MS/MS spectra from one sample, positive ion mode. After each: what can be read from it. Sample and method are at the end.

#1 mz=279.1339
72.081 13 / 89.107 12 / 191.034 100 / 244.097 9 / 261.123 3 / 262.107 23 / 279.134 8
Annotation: C14H19N2O4+; most likely C14H18N2O4 as [M+H]+. No structure assigned. Likely class: Cinnamic acids and derivatives. Observed at 3.8 min.
Peaks:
- m/z 72.081 C4H10N+
- m/z 89.107 C4H13N2+ (C10H6O4 lost)
- m/z 191.034 C10H7O4+ (C4H12N2 lost)
- m/z 244.097 C14H14NO3+ (H2O + NH3 lost)
- m/z 262.107 C14H16NO4+ (NH3 lost)
- m/z 279.134 precursor
Possible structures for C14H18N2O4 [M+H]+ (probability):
- NCCCCNC(=O)C=Cc1ccc(O)c(C(=O)O)c1 (in silico), p=0.12
- none of these, p=0.88

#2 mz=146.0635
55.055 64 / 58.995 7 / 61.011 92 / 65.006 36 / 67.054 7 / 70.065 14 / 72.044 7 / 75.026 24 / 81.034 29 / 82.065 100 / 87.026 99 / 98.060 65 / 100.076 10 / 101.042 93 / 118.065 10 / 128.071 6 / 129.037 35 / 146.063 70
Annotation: Ion formula C6H12NOS+; adduct and structure open. Likely class: Sulfoxides. Observed at 3.8 min.
Peaks:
- m/z 55.055 C4H7+ (C2H5NOS lost)
- m/z 58.995 C2H3S+ (C4H9NO lost)
- m/z 61.011 C2H5S+ (C4H7NO lost)
- m/z 65.006 CH5OS+ (C5H7N lost)
- m/z 67.054 C5H7+ (CH5NOS lost)
- m/z 70.065 C4H8N+ (C2H4OS lost)
- m/z 72.044 C3H6NO+ (C3H6S lost)
- m/z 75.026 C3H7S+ (C3H5NO lost)
- m/z 81.034 C5H5O+ (CH7NS lost)
- m/z 82.065 C5H8N+ (CH4OS lost)
- m/z 87.026 C4H7S+ (C2H5NO lost)
- m/z 98.060 C5H8NO+ (CH4S lost)
- m/z 100.076 C5H10NO+ (CH2S lost)
- m/z 101.042 C5H9S+ (CH3NO lost)
- m/z 129.037 C6H9OS+ (NH3 lost)
- m/z 146.063 precursor

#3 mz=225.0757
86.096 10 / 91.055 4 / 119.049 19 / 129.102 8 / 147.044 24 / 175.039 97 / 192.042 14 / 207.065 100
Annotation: Level 2: Sinapic acid | C11H12O5 | [M+H]+ | COc1cc(C=CC(=O)O)cc(OC)c1O. Class: Phenylpropanoids and polyketides > Cinnamic acids and derivatives. Observed at 3.8 min.
Peaks:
- m/z 91.055 C7H7+ benzyl/tropylium
- m/z 119.049 C8H7O+ (C3H6O4 lost)
- m/z 147.044 C9H7O2+ coumaroyl acylium
- m/z 175.039 C10H7O3+ (CH6O2 lost)
- m/z 192.042 C10H8O4+•
- m/z 207.065 C11H11O4+ (H2O lost)

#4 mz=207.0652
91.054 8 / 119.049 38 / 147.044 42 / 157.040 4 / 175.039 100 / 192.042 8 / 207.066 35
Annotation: Ion formula C11H11O4+; adduct and structure open. Likely class: Cinnamic acids and derivatives. Observed at 3.9 min.
Peaks:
- m/z 91.054 C7H7+ (C4H4O4 lost)
- m/z 119.049 C8H7O+ (C3H4O3 lost)
- m/z 147.044 C9H7O2+ (C2H4O2 lost)
- m/z 175.039 C10H7O3+ (CH4O lost)
- m/z 207.066 precursor

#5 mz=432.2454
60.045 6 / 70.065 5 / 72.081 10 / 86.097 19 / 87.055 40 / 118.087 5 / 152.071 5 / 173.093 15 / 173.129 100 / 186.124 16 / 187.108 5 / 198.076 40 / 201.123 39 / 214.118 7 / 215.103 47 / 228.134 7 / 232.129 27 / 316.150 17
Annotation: C18H34N5O7+; most likely C18H33N5O7 as [M+H]+. No structure assigned. Observed at 3.9 min.
Peaks:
- m/z 60.045 C2H6NO+
- m/z 70.065 C4H8N+
- m/z 72.081 C4H10N+
- m/z 86.097 C5H12N+
- m/z 87.055 C3H7N2O+
- m/z 118.087 C5H12NO2+
- m/z 152.071 C8H10NO2+
- m/z 173.093 C7H13N2O3+
- m/z 173.129 C8H17N2O2+
- m/z 186.124 C8H16N3O2+
- m/z 187.108 C8H15N2O3+
- m/z 198.076 C9H12NO4+
- m/z 201.123 C9H17N2O3+
- m/z 214.118 C9H16N3O3+
- m/z 215.103 C9H15N2O4+
- m/z 228.134 C10H18N3O3+
- m/z 232.129 C9H18N3O4+
- m/z 316.150 C13H22N3O6+ (C5H12N2O lost)
Possible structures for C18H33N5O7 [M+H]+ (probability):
- CC(C)CC(NC(=O)C(N)CO)C(=O)NC(CC(N)=O)C(=O)NC(C(=O)O)C(C)C (in silico), p=0.09
- CCC(C)C(NC(=O)C(N)CO)C(=O)NC(CC(N)=O)C(=O)NC(C(=O)O)C(C)C (in silico), p=0.03
- none of these, p=0.88

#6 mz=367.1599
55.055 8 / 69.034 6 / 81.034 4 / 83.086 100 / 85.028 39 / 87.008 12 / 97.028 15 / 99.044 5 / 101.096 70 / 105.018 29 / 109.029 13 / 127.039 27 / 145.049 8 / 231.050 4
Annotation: C15H27O10+; most likely C15H26O10 as [M+H]+. No structure assigned. Likely class: Fatty Acyls. Observed at 3.9 min.
Peaks:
- m/z 55.055 C4H7+
- m/z 69.034 C4H5O+
- m/z 81.034 C5H5O+
- m/z 83.086 C6H11+
- m/z 85.028 C4H5O2+
- m/z 87.008 C3H3O3+
- m/z 97.028 C5H5O2+
- m/z 99.044 C5H7O2+
- m/z 101.096 C6H13O+
- m/z 105.018 C3H5O4+
- m/z 109.029 C6H5O2+
- m/z 127.039 C6H7O3+
- m/z 145.049 C6H9O4+

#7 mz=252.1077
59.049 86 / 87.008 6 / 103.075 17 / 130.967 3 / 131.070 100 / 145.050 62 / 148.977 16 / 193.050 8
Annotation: C9H18NO7+; most likely C9H14O7 as [M+NH4]+. No structure assigned. Likely class: Carboxylic acids and derivatives. Observed at 4.0 min.
Peaks:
- m/z 59.049 C3H7O+ (C6H11NO6 lost)
- m/z 87.008 C3H3O3+ (C6H15NO4 lost)
- m/z 103.075 C5H11O2+ (C4H7NO5 lost)
- m/z 131.070 C6H11O3+ (C3H7NO4 lost)
- m/z 145.050 C6H9O4+ (C3H9NO3 lost)

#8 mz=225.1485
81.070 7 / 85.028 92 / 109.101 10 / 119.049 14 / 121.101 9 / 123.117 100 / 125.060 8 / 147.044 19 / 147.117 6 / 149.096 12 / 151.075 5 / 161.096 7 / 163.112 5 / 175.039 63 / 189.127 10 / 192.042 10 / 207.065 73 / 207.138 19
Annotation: C13H21O3+; most likely C13H20O3 as [M+H]+. No structure assigned. Observed at 4.1 min.
Peaks:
- m/z 81.070 C6H9+ (C7H12O3 lost)
- m/z 85.028 C4H5O2+ (C9H16O lost)
- m/z 109.101 C8H13+ (C5H8O3 lost)
- m/z 119.049 C8H7O+ (C5H14O2 lost)
- m/z 121.101 C9H13+ (C4H8O3 lost)
- m/z 123.117 C9H15+ (C4H6O3 lost)
- m/z 125.060 C7H9O2+ (C6H12O lost)
- m/z 147.117 C11H15+ (C2H6O3 lost)
- m/z 149.096 C10H13O+ (C3H8O2 lost)
- m/z 151.075 C9H11O2+ (C4H10O lost)
- m/z 161.096 C11H13O+ (C2H8O2 lost)
- m/z 163.112 C11H15O+ (C2H6O2 lost)
- m/z 189.127 C13H17O+ (2 H2O lost)
- m/z 207.138 C13H19O2+ (H2O lost)

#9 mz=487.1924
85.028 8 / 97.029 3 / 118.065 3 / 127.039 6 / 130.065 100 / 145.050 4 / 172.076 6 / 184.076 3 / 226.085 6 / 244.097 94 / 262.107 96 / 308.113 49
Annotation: Ion formula C21H31N2O11+; adduct and structure open. Observed at 4.1 min.
Peaks:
- m/z 85.028 C4H5O2+
- m/z 127.039 C6H7O3+
- m/z 130.065 C9H8N+
- m/z 172.076 C11H10NO+
- m/z 244.097 C14H14NO3+
- m/z 262.107 C14H16NO4+
- m/z 308.113 C15H18NO6+ (C6H13NO5 lost)

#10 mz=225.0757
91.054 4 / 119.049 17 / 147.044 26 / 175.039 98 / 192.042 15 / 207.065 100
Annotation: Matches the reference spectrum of Sinapic acid. Formula C11H12O5, ion [M+H]+, structure C(=CC(=O)O)c1cc(OC)c(O)c(OC)c1. Isomers are not excluded. (Phenylpropanoids and polyketides / Cinnamic acids and derivatives). Observed at 4.1 min.
Peaks:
- m/z 91.054 C7H7+ benzyl/tropylium
- m/z 119.049 C8H7O+ (C3H6O4 lost)
- m/z 147.044 C9H7O2+ coumaroyl acylium
- m/z 175.039 C10H7O3+ (CH6O2 lost)
- m/z 192.042 C10H8O4+•
- m/z 207.065 C11H11O4+ (H2O lost)

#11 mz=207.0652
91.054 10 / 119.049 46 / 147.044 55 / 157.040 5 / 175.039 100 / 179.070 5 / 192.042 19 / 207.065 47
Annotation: Ion formula C11H11O4+; adduct and structure open. Likely class: Cinnamic acids and derivatives. May be an in-source fragment. Observed at 4.1 min.
Peaks:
- m/z 91.054 C7H7+ (C4H4O4 lost)
- m/z 119.049 C8H7O+ (C3H4O3 lost)
- m/z 147.044 C9H7O2+ (C2H4O2 lost)
- m/z 175.039 C10H7O3+ (CH4O lost)
- m/z 179.070 C10H11O3+ (CO lost)
- m/z 192.042 C10H8O4+•
- m/z 207.065 precursor

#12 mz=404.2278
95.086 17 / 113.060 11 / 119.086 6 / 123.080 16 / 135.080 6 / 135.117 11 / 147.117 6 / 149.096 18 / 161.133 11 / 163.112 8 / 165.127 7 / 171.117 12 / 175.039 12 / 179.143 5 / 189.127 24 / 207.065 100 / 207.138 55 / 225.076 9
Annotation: C19H34NO8+; most likely C19H30O8 as [M+NH4]+. No structure assigned. Observed at 4.2 min.
Peaks:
- m/z 95.086 C7H11+
- m/z 113.060 C6H9O2+
- m/z 119.086 C9H11+
- m/z 123.080 C8H11O+
- m/z 135.080 C9H11O+
- m/z 135.117 C10H15+
- m/z 147.117 C11H15+
- m/z 149.096 C10H13O+
- m/z 161.133 C12H17+
- m/z 163.112 C11H15O+
- m/z 165.127 C11H17O+
- m/z 171.117 C13H15+
- m/z 175.039 C10H7O3+
- m/z 179.143 C12H19O+
- m/z 189.127 C13H17O+
- m/z 207.065 C11H11O4+ (C8H23NO4 lost)
- m/z 207.138 C13H19O2+ (C6H15NO6 lost)

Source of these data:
Organism: Arabidopsis thaliana
Instrument: Q Exactive
Run details: genotype: tt4-2 mutant expressing kava CHS
Dataset: Expression of kava SPS1, SPS2, and CHS in Arabidopsis thaliana
Tags: kava, Piper methysticum
Accession: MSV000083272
